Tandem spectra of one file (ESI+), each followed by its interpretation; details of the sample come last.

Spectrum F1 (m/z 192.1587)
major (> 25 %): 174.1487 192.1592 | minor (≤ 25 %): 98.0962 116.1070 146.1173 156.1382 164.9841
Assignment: Level 2: Triisopropanolamine | C9H21NO3 | [M+H]+ | CC(O)CN(CC(C)O)CC(C)O. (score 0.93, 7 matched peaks). Retention 0.7 min.
Peak formulas, by exact mass: 192.1592 = C9H22NO3+ precursor; 174.1487 = C9H20NO2+; 156.1382 = C9H18NO+; 116.1070 = C6H14NO+; 98.0962 = C6H12N+

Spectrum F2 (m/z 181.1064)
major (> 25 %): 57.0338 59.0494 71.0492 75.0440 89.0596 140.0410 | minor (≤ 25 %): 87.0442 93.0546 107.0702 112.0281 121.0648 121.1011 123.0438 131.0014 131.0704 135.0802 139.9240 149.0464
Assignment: C7H17O5+; most likely C7H16O5 as [M+H]+. No structure assigned. Retention 0.8 min.
Peak formulas, by exact mass: 131.0704 = C6H11O3+; 107.0702 = C4H11O3+; 93.0546 = C3H9O3+; 89.0596 = C4H9O2+; 87.0442 = C4H7O2+; 75.0440 = C3H7O2+; 71.0492 = C4H7O+; 59.0494 = C3H7O+; 57.0338 = C3H5O+
Ranked candidates for C7H16O5 [M+H]+: 3-(2-hydroxy-3-methoxypropoxy)propane-1,2-diol, COCC(O)COCC(O)CO, p=0.11; 3-[(2S)-3-hydroxy-2-methoxypropoxy]propane-1,2-diol, COC(CO)COCC(O)CO, p=0.08; COCC(CO)OC(CO)CO (in silico), p=0.03; other, p=0.78

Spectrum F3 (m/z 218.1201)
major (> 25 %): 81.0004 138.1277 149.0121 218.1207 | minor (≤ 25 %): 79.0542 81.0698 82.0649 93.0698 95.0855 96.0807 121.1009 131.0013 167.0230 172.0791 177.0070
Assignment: C10H20NO2S+; most likely C10H19NO2S as [M+H]+. No structure assigned. Class: Sulfonyls. Retention 0.9 min.
Peak formulas, by exact mass: 218.1207 = C10H20NO2S+ precursor; 172.0791 = C8H14NOS+; 138.1277 = C9H16N+; 121.1009 = C9H13+; 96.0807 = C6H10N+; 95.0855 = C7H11+; 93.0698 = C7H9+; 82.0649 = C5H8N+; 81.0698 = C6H9+; 81.0004 = CH5O2S+; 79.0542 = C6H7+
Ranked candidates for C10H19NO2S [M+H]+: 9-methylsulfonylnonanenitrile, CS(=O)(=O)CCCCCCCCC#N, p=0.46; other, p=0.54

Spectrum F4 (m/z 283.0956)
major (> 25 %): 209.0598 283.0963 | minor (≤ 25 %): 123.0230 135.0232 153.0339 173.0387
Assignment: Formula only (level 4): ion C17H15O4+; adduct uncertain. Retention 0.9 min.
Peak formulas, by exact mass: 283.0963 = C17H15O4+ precursor; 209.0598 = C14H9O2+

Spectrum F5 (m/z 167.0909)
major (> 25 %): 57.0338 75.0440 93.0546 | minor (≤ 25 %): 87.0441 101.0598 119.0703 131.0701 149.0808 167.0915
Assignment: Composition C6H15O5+; not identified further. Class: Glycerolipids. Retention 0.9 min.
Peak formulas, by exact mass: 167.0915 = C6H15O5+ precursor; 149.0808 = C6H13O4+; 131.0701 = C6H11O3+; 119.0703 = C5H11O3+; 101.0598 = C5H9O2+; 93.0546 = C3H9O3+; 87.0441 = C4H7O2+; 75.0440 = C3H7O2+; 57.0338 = C3H5O+

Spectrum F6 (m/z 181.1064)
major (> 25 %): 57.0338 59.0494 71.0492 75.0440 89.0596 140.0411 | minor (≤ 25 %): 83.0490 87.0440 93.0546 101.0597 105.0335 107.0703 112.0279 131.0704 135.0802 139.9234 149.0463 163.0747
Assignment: C7H17O5+; most likely C7H16O5 as [M+H]+. No structure assigned. Retention 0.9 min.
Peak formulas, by exact mass: 131.0704 = C6H11O3+; 107.0703 = C4H11O3+; 101.0597 = C5H9O2+; 93.0546 = C3H9O3+; 89.0596 = C4H9O2+; 87.0440 = C4H7O2+; 83.0490 = C5H7O+; 75.0440 = C3H7O2+; 71.0492 = C4H7O+; 59.0494 = C3H7O+; 57.0338 = C3H5O+
Ranked candidates for C7H16O5 [M+H]+: 3-(2-hydroxy-3-methoxypropoxy)propane-1,2-diol, COCC(O)COCC(O)CO, p=0.11; 3-[(2S)-3-hydroxy-2-methoxypropoxy]propane-1,2-diol, COC(CO)COCC(O)CO, p=0.08; COCC(CO)OC(CO)CO (in silico), p=0.03; other, p=0.78

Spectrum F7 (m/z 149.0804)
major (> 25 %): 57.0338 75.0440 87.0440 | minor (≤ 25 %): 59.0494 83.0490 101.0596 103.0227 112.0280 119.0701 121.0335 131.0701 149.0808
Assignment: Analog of Ethylene glycol diglycidyl ether (C(COCC1CO1)OCC1CO1); mass difference -26.0157, -C2H2. Likely C6H12O4, observed as [M+H]+. Likely change: C2H2 fewer. The scaffold is a hypothesis. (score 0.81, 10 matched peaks). Retention 0.9 min.
Peak formulas, by exact mass: 149.0808 = C6H13O4+ precursor; 131.0701 = C6H11O3+; 119.0701 = C5H11O3+; 101.0596 = C5H9O2+; 87.0440 = C4H7O2+; 83.0490 = C5H7O+; 75.0440 = C3H7O2+; 59.0494 = C3H7O+; 57.0338 = C3H5O+

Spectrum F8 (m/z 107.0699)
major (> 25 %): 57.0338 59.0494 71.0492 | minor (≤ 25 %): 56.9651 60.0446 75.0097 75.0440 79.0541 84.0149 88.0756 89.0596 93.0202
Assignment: C4H11O3+; most likely C4H10O3 as [M+H]+. No structure assigned. Class: Organooxygen compounds. Retention 1.0 min.
Peak formulas, by exact mass: 89.0596 = C4H9O2+; 75.0440 = C3H7O2+; 71.0492 = C4H7O+; 59.0494 = C3H7O+; 57.0338 = C3H5O+
Ranked candidates for C4H10O3 [M+H]+: 1-Deoxy-threitol, CC(O)C(O)CO, p=0.44; 1,2,4-Butanetriol, OCCC(O)CO, p=0.07; 2-(hydroxymethyl)propane-1,3-diol, OCC(CO)CO, p=0.03; other, p=0.46

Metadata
Sample origin: Ceratotherium simum
MS platform: Q Exactive
Study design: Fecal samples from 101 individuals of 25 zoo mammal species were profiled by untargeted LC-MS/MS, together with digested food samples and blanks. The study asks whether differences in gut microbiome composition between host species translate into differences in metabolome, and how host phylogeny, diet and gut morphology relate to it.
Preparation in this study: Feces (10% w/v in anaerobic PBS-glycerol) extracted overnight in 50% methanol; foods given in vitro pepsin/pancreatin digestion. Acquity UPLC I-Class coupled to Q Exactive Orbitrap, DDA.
Extract: 50% methanol
Method: LC-MS/MS, Q Exactive, DDA
Material: feces
Study: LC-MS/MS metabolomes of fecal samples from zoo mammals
Keywords: Feces
